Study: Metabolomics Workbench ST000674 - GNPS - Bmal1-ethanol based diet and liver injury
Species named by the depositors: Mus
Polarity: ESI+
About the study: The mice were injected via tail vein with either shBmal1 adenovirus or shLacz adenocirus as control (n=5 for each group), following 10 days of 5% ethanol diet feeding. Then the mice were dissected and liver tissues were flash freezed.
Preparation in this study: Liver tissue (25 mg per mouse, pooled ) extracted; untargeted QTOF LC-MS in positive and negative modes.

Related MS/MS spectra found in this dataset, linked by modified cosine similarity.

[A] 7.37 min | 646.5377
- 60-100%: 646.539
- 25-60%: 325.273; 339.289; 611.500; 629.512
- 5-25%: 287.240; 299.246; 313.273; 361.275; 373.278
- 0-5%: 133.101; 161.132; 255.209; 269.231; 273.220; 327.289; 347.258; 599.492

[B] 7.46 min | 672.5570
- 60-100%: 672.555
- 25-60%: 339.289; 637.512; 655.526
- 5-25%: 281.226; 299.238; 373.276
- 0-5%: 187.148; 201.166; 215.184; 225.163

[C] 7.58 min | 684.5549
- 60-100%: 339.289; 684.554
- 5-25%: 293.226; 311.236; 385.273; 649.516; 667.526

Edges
C - B: 11.998 (+C)
B - A: 26.019 (+C2H2)

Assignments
C: Fragment formulas: 667.526 C43H71O5+, 339.289 C21H39O3+. Lipid: DG 18:1_22:6 (C43H70O5, [M+NH4]+).
B: Ion C42H74NO5+, likely [M+NH4]+ of C42H70O5; structure open.
A: Fragment formulas: 629.512 C40H69O5+, 611.500 C40H67O4+, 339.289 C21H39O3+, 325.273 C20H37O3+. Level 3: DG 37:5 | C40H68O5 | [M+NH4]+.
